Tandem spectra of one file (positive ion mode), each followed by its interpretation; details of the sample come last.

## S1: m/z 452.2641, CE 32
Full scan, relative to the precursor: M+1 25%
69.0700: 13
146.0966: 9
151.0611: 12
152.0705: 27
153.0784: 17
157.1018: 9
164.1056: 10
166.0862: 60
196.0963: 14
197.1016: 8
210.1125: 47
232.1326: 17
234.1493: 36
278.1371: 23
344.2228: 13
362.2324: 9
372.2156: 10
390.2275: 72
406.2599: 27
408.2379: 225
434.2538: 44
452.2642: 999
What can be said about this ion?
Ion formula probably C24H38NO7+. It comes off at 457 s.
Peaks:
69.0700 = C5H9+
151.0611 = C5H11O5+
152.0705 = C8H10NO2+
157.1018 = C12H13+
166.0862 = C9H12NO2+
196.0963 = C10H14NO3+
210.1125 = C11H16NO3+
232.1326 = C14H18NO2+
234.1493 = C14H20NO2+
344.2228 = C21H30NO3+
362.2324 = C21H32NO4+ (loss of C3H6O3)
390.2275 = C22H32NO5+ (loss of C2H6O2)
406.2599 = C23H36NO5+ (loss of CH2O2)
408.2379 = C22H34NO6+ (loss of C2H4O)
434.2538 = C24H36NO6+ (loss of H2O)
452.2642 = C24H38NO7+ precursor

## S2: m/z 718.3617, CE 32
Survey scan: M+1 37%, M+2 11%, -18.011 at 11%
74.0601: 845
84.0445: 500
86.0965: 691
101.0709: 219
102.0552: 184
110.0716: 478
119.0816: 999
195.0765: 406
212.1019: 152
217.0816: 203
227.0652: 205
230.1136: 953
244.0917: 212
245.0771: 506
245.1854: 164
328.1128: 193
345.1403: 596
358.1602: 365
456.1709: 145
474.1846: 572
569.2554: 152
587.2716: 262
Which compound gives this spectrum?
C30H52N7O13+; most likely C30H51N7O13 as [M+H]+. No structure assigned. It comes off at 457 s.
Peaks:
74.0601 = C3H8NO+
84.0445 = C4H6NO+
86.0965 = C5H12N+
101.0709 = C4H9N2O+
102.0552 = C4H8NO2+
110.0716 = C5H8N3+
119.0816 = C4H11N2O2+
195.0765 = C9H11N2O3+
212.1019 = C7H12N6O2+•
217.0816 = C8H13N2O5+
227.0652 = C7H9N5O4+•
230.1136 = C9H16N3O4+
244.0917 = C7H12N6O4+•
245.0771 = C9H13N2O6+
245.1854 = C12H25N2O3+
328.1128 = C25H14N+
456.1709 = C17H30NO13+
474.1846 = C18H28N5O10+
569.2554 = C24H37N6O10+

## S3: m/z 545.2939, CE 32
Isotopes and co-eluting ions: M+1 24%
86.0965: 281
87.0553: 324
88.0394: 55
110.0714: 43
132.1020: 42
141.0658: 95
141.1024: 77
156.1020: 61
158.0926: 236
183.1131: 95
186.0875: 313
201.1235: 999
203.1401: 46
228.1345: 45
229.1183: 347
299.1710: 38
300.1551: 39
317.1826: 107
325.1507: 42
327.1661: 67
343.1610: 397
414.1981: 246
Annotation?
C23H41N6O9+; most likely C23H40N6O9 as [M+H]+. No structure assigned. It comes off at 458 s.
Peaks:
86.0965 = C5H12N+
87.0553 = C3H7N2O+
88.0394 = C3H6NO2+
110.0714 = C5H8N3+
132.1020 = C6H14NO2+
141.0658 = C6H9N2O2+
141.1024 = C7H13N2O+
156.1020 = C8H14NO2+
158.0926 = C6H12N3O2+
183.1131 = C9H15N2O2+
186.0875 = C7H12N3O3+
201.1235 = C9H17N2O3+
203.1401 = C9H19N2O3+
228.1345 = C10H18N3O3+
229.1183 = C10H17N2O4+
317.1826 = C13H25N4O5+
343.1610 = C14H23N4O6+
414.1981 = C17H28N5O7+

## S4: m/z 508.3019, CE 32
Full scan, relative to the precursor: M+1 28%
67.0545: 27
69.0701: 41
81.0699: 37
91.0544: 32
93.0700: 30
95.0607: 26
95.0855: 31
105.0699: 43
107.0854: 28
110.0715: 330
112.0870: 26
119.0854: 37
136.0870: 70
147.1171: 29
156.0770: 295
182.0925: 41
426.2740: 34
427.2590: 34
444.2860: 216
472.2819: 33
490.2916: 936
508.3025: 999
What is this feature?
C26H42N3O7+; most likely C26H41N3O7 as [M+H]+. No structure assigned. It comes off at 460 s.
Peaks:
69.0701 = C5H9+
105.0699 = C8H9+
110.0715 = C5H8N3+
136.0870 = C7H10N3+
156.0770 = C6H10N3O2+
182.0925 = C8H12N3O2+
444.2860 = C25H38N3O4+ (loss of CH2O2 + H2O)
490.2916 = C26H40N3O6+ (loss of H2O)
508.3025 = C26H42N3O7+ precursor

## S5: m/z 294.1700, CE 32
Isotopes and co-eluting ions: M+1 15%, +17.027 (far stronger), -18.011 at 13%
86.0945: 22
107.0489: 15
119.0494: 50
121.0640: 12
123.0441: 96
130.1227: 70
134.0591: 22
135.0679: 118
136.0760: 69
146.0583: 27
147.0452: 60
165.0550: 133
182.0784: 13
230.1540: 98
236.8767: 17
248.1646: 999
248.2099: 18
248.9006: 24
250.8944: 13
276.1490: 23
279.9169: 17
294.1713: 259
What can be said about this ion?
Level 3: related to the [M+H]+ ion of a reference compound, CC(CO)NC(Cc1ccc(O)cc1)C(=O)O, with +C4H6 (+54.0470 Da). Formula C16H23NO4, [M+H]+. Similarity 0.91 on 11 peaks. It comes off at 460 s.
Peaks:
119.0494 = C8H7O+
121.0640 = C8H9O+
123.0441 = C7H7O2+
130.1227 = C7H16NO+
135.0679 = C8H9NO+•
136.0760 = C8H10NO+
147.0452 = C9H7O2+
165.0550 = C9H9O3+
230.1540 = C15H20NO+ (loss of CH2O2 + H2O)
248.1646 = C15H22NO2+ (loss of CH2O2)
294.1713 = C16H24NO4+ precursor

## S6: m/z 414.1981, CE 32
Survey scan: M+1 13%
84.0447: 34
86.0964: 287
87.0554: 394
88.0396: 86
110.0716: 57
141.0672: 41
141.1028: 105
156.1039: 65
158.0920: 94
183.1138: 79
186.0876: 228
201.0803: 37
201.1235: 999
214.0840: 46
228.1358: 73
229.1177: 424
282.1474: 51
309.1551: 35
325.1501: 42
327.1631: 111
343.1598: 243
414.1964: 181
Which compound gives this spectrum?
Ion formula C17H28N5O7+; adduct and structure open. It comes off at 461 s.
Peaks:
86.0964 = C5H12N+
87.0554 = C3H7N2O+
88.0396 = C3H6NO2+
110.0716 = C5H8N3+
141.1028 = C7H13N2O+
158.0920 = C6H12N3O2+
183.1138 = C9H15N2O2+
186.0876 = C7H12N3O3+
201.1235 = C9H17N2O3+
229.1177 = C10H17N2O4+
325.1501 = C14H21N4O5+ (loss of C3H7NO2)
414.1964 = C17H28N5O7+ precursor

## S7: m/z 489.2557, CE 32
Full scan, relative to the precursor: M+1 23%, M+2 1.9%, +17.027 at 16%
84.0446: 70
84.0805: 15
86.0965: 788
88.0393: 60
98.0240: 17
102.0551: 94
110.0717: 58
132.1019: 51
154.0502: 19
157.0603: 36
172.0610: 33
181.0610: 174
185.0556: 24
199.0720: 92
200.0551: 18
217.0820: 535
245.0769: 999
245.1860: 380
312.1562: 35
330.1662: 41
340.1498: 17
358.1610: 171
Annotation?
C21H37N4O9+; most likely C21H36N4O9 as [M+H]+. No structure assigned. It comes off at 462 s.
Peaks:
84.0446 = C4H6NO+
86.0965 = C5H12N+
88.0393 = C3H6NO2+
102.0551 = C4H8NO2+
110.0717 = C5H8N3+
132.1019 = C6H14NO2+
181.0610 = C8H9N2O3+
199.0720 = C8H11N2O4+
217.0820 = C8H13N2O5+
245.0769 = C9H13N2O6+
245.1860 = C12H25N2O3+
330.1662 = C14H24N3O6+
358.1610 = C15H24N3O7+

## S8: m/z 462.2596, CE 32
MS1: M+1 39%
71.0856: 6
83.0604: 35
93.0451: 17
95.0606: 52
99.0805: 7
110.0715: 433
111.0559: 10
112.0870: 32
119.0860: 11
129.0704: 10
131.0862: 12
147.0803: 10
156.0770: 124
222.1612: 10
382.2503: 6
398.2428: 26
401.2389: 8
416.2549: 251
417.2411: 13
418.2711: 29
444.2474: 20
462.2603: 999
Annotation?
C24H36N3O6+; most likely C24H35N3O6 as [M+H]+. No structure assigned. Likely class: Carboxylic acids and derivatives. It comes off at 465 s.
Peaks:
83.0604 = C4H7N2+
95.0606 = C5H7N2+
110.0715 = C5H8N3+
112.0870 = C5H10N3+
156.0770 = C6H10N3O2+
398.2428 = C23H32N3O3+ (loss of CH2O2 + H2O)
416.2549 = C23H34N3O4+ (loss of CH2O2)
418.2711 = C23H36N3O4+ (loss of CO2)
462.2603 = C24H36N3O6+ precursor

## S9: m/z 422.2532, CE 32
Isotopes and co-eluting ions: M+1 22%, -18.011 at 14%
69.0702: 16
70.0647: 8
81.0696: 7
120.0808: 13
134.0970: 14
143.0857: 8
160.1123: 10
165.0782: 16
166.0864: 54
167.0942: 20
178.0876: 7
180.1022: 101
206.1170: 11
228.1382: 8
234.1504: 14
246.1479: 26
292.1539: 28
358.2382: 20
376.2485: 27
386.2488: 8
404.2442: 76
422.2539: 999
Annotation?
Ion formula probably C23H36NO6+. It comes off at 465 s.
Peaks:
69.0702 = C5H9+
70.0647 = C4H8N+
81.0696 = C6H9+
120.0808 = C8H10N+
134.0970 = C9H12N+
143.0857 = C11H11+
160.1123 = C11H14N+
165.0782 = C9H11NO2+•
166.0864 = C9H12NO2+
167.0942 = C9H13NO2+•
180.1022 = C10H14NO2+
206.1170 = C12H16NO2+
228.1382 = C15H18NO+
292.1539 = C16H22NO4+
358.2382 = C22H32NO3+ (loss of CH2O2 + H2O)
376.2485 = C22H34NO4+ (loss of CH2O2)
404.2442 = C23H34NO5+ (loss of H2O)
422.2539 = C23H36NO6+ precursor

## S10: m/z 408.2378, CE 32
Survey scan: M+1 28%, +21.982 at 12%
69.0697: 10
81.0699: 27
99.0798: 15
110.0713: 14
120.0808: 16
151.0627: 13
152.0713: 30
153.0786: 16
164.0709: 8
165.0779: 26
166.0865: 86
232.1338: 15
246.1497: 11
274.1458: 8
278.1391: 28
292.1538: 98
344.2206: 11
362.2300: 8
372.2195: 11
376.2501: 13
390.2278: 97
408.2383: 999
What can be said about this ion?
Ion formula C22H34NO6+; adduct and structure open. It comes off at 467 s.
Peaks:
69.0697 = C5H9+
81.0699 = C6H9+
99.0798 = C6H11O+
120.0808 = C8H10N+
151.0627 = C8H9NO2+•
152.0713 = C8H10NO2+
153.0786 = C8H11NO2+•
164.0709 = C9H10NO2+
165.0779 = C9H11NO2+•
166.0865 = C9H12NO2+
232.1338 = C14H18NO2+
246.1497 = C15H20NO2+
278.1391 = C15H20NO4+
292.1538 = C16H22NO4+
390.2278 = C22H32NO5+ (loss of H2O)
408.2383 = C22H34NO6+ precursor

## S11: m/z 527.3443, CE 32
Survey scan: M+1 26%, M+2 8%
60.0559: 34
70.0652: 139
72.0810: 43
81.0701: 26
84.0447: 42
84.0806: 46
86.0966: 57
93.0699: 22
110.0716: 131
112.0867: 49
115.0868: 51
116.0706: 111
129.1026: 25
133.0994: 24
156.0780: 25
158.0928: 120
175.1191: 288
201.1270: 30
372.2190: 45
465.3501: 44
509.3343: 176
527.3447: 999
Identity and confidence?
C26H47N4O7+; most likely C26H46N4O7 as [M+H]+. No structure assigned. It comes off at 467 s.
Peaks:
70.0652 = C4H8N+
72.0810 = C4H10N+
81.0701 = C6H9+
84.0447 = C4H6NO+
84.0806 = C5H10N+
86.0966 = C5H12N+
93.0699 = C7H9+
110.0716 = C5H8N3+
112.0867 = C5H10N3+
115.0868 = C5H11N2O+
116.0706 = C5H10NO2+
129.1026 = C6H13N2O+
158.0928 = C6H12N3O2+
175.1191 = C6H15N4O2+
201.1270 = C14H17O+
509.3343 = C26H45N4O6+ (loss of H2O)
527.3447 = C26H47N4O7+ precursor

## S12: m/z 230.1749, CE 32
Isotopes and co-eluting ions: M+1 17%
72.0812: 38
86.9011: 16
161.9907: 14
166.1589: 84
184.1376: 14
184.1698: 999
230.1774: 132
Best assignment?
C12H24NO3+; most likely C12H23NO3 as [M+H]+. No structure assigned. Likely class: Carboxylic acids and derivatives. It comes off at 467 s.
Peaks:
166.1589 = C11H20N+ (loss of CH2O2 + H2O)
184.1698 = C11H22NO+ (loss of CH2O2)
230.1774 = C12H24NO3+ precursor

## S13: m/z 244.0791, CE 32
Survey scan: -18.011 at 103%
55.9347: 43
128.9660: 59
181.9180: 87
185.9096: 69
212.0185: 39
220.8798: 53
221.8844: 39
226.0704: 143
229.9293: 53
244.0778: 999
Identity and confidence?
Unassigned. It comes off at 469 s.

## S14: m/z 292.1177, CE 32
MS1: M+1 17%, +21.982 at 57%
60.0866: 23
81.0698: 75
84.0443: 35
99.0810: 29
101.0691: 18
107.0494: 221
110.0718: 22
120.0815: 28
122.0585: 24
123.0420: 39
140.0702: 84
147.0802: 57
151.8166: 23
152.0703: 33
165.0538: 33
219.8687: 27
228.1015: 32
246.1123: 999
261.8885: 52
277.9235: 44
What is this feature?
C15H18NO5+; most likely C15H17NO5 as [M+H]+. No structure assigned. It comes off at 470 s.
Peaks:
81.0698 = C6H9+
107.0494 = C7H7O+
140.0702 = C7H10NO2+
147.0802 = C10H11O+
246.1123 = C14H16NO3+ (loss of CH2O2)

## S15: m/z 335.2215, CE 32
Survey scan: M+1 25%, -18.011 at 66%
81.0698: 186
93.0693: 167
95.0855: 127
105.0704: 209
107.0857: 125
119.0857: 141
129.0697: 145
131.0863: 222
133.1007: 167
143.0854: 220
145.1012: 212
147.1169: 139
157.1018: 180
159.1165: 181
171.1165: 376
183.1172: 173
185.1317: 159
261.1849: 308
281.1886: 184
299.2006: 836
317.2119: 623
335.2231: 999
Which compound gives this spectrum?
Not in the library, but it fragments like Verrucarol (CC1=CC2OC3CC(O)C(C)(C2(CO)CC1)C31CO1) offset by +68.0626 = +C5H8. Likely C20H30O4, observed as [M+H]+. The link is tentative. It comes off at 473 s.
Peaks:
81.0698 = C6H9+
93.0693 = C7H9+
95.0855 = C7H11+
105.0704 = C8H9+
107.0857 = C8H11+
119.0857 = C9H11+
129.0697 = C10H9+
131.0863 = C10H11+
133.1007 = C10H13+
143.0854 = C11H11+
145.1012 = C11H13+
147.1169 = C11H15+
157.1018 = C12H13+
159.1165 = C12H15+
171.1165 = C13H15+
183.1172 = C14H15+
185.1317 = C14H17+
299.2006 = C20H27O2+ (loss of 2 H2O)
317.2119 = C20H29O3+ (loss of H2O)
335.2231 = C20H31O4+ precursor

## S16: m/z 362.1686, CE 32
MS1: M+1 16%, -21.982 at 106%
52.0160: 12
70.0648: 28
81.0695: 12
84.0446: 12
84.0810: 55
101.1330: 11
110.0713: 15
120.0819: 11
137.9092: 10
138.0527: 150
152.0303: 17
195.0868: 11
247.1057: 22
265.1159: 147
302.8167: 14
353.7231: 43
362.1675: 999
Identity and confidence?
C16H25N3NaO5+; most likely C16H25N3O5 as [M+Na]+. No structure assigned. It comes off at 474 s.
Peaks:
52.0160 = CH3NNa+
70.0648 = C4H8N+
81.0695 = C6H9+
84.0446 = C4H6NO+
84.0810 = C5H10N+
101.1330 = C7H17+
110.0713 = C5H8N3+
138.0527 = C5H9NNaO2+
247.1057 = C11H16N2NaO3+
265.1159 = C11H18N2NaO4+ (loss of C5H7NO)
362.1675 = C16H25N3NaO5+ precursor
Candidates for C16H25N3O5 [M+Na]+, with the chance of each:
29% CCC(C)C(NC(=O)C1CCC(=O)N1)C(=O)N1CCCC1C(=O)O
26% CC(C)CC(NC(=O)C1CCC(=O)N1)C(=O)N1CCCC1C(=O)O
45% something else

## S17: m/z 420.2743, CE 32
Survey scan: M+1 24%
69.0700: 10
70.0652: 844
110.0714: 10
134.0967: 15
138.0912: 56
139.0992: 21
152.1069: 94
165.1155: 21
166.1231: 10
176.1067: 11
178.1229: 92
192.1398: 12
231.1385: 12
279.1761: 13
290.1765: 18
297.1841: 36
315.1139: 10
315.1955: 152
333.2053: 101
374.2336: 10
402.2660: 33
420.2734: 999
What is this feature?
Ion formula probably C24H38NO5+. It comes off at 476 s.
Peaks:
70.0652 = C4H8N+
138.0912 = C8H12NO+
152.1069 = C9H14NO+
178.1229 = C11H16NO+
315.1955 = C20H27O3+
333.2053 = C20H29O4+ (loss of C4H9NO)
420.2734 = C24H38NO5+ precursor

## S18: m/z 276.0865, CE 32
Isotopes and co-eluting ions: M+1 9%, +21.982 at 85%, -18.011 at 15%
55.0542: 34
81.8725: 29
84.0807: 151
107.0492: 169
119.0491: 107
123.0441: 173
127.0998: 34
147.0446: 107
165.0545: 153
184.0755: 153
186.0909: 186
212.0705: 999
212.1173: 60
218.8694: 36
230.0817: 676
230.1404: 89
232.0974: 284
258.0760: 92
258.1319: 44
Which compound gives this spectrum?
C14H14NO5+; most likely C14H13NO5 as [M+H]+. No structure assigned. It comes off at 476 s.
Peaks:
107.0492 = C7H7O+
119.0491 = C8H7O+
123.0441 = C7H7O2+
147.0446 = C9H7O2+
165.0545 = C9H9O3+
184.0755 = C12H10NO+ (loss of C2H4O4)
186.0909 = C12H12NO+ (loss of C2H2O4)
212.0705 = C13H10NO2+ (loss of CH2O2 + H2O)
230.0817 = C13H12NO3+ (loss of CH2O2)
232.0974 = C13H14NO3+ (loss of CO2)
258.0760 = C14H12NO4+ (loss of H2O)

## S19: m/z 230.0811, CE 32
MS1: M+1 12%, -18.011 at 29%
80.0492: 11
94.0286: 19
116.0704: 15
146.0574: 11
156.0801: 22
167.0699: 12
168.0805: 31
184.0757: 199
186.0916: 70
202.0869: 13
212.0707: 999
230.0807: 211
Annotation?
Ion formula C13H12NO3+; adduct and structure open. It comes off at 476 s.
Peaks:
184.0757 = C12H10NO+ (loss of CH2O2)
186.0916 = C12H12NO+ (loss of CO2)
212.0707 = C13H10NO2+ (loss of H2O)
230.0807 = C13H12NO3+ precursor

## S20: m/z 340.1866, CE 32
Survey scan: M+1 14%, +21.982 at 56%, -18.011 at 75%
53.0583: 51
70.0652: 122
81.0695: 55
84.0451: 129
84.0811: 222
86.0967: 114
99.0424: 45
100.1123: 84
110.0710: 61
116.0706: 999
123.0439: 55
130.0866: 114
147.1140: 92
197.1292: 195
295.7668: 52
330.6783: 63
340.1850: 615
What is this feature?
No annotation. It comes off at 478 s.

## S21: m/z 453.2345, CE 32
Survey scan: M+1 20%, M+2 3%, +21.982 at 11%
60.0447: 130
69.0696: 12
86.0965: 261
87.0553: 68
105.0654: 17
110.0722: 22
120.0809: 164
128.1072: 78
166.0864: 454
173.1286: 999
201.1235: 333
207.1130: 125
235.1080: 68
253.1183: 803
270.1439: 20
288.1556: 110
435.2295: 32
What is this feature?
C21H33N4O7+; most likely C21H32N4O7 as [M+H]+. No structure assigned. Likely class: Polypeptides. It comes off at 479 s.
Peaks:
60.0447 = C2H6NO+
86.0965 = C5H12N+
87.0553 = C3H7N2O+
120.0809 = C8H10N+
128.1072 = C7H14NO+
166.0864 = C9H12NO2+
173.1286 = C8H17N2O2+
201.1235 = C9H17N2O3+
207.1130 = C11H15N2O2+
235.1080 = C12H15N2O3+
253.1183 = C12H17N2O4+
288.1556 = C12H22N3O5+
Candidates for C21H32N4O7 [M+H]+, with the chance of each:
15% CCC(C)C(NC(=O)C(N)CO)C(=O)NC(CO)C(=O)NC(Cc1ccccc1)C(=O)O (in silico)
3% CC(C)CC(NC(=O)C(N)CO)C(=O)NC(CO)C(=O)NC(Cc1ccccc1)C(=O)O (in silico)
82% something else

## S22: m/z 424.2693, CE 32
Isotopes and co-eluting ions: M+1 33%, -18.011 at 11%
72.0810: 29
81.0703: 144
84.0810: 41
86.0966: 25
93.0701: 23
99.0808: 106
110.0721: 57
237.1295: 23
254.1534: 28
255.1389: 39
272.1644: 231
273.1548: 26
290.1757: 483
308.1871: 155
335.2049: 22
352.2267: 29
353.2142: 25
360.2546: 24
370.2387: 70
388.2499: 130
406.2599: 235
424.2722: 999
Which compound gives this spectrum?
Ion formula probably C23H38NO6+. It comes off at 483 s.
Peaks:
72.0810 = C4H10N+
81.0703 = C6H9+
84.0810 = C5H10N+
86.0966 = C5H12N+
93.0701 = C7H9+
99.0808 = C6H11O+
290.1757 = C17H24NO3+
308.1871 = C17H26NO4+
352.2267 = C23H30NO2+ (loss of H8O4)
360.2546 = C22H34NO3+ (loss of CH2O2 + H2O)
370.2387 = C23H32NO3+ (loss of 3 H2O)
388.2499 = C23H34NO4+ (loss of 2 H2O)
406.2599 = C23H36NO5+ (loss of H2O)
424.2722 = C23H38NO6+ precursor

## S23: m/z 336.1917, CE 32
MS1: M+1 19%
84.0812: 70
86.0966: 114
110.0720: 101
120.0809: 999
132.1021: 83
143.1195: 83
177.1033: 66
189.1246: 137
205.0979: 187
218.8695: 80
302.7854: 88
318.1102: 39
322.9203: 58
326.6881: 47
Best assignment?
C17H26N3O4+; most likely C17H25N3O4 as [M+H]+. No structure assigned. It comes off at 485 s.
Peaks:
84.0812 = C5H10N+
86.0966 = C5H12N+
110.0720 = C5H8N3+
120.0809 = C8H10N+
132.1021 = C6H14NO2+
177.1033 = C10H13N2O+
205.0979 = C11H13N2O2+
Candidates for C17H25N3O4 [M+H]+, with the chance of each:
46% Phe-Gly-Leu, CC(C)CC(NC(=O)CNC(=O)C(N)Cc1ccccc1)C(=O)O
5% Phe-Gly-Ile, CCC(C)C(NC(=O)CNC(=O)C(N)Cc1ccccc1)C(=O)O
49% something else

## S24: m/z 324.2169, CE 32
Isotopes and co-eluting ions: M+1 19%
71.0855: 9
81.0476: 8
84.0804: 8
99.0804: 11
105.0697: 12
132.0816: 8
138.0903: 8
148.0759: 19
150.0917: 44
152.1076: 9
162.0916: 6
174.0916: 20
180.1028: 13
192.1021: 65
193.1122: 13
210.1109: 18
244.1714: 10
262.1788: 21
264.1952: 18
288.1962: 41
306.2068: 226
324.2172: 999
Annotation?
Ion formula C18H30NO4+; adduct and structure open. It comes off at 486 s.
Peaks:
71.0855 = C5H11+
99.0804 = C6H11O+
105.0697 = C8H9+
148.0759 = C9H10NO+
150.0917 = C9H12NO+
174.0916 = C11H12NO+
180.1028 = C10H14NO2+
192.1021 = C11H14NO2+
264.1952 = C16H26NO2+ (loss of C2H4O2)
288.1962 = C18H26NO2+ (loss of 2 H2O)
306.2068 = C18H28NO3+ (loss of H2O)
324.2172 = C18H30NO4+ precursor

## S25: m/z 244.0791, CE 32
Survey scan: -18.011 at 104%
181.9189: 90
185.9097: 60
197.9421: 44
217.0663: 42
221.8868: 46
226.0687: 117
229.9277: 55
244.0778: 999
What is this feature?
No annotation. It comes off at 487 s.

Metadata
Organism: Homo sapiens
Instrument: Thermo Q Exactive HF-X Orbitrap
Run details: birth outcome: Not-live birth; clinical group: low semen quality; material: seminal plasma; seminal quality: LSQ; chromatography: Reversed phase; Acquity UPLC HSS T3 C18 (100 x 2.1mm, 1.8um)
Project: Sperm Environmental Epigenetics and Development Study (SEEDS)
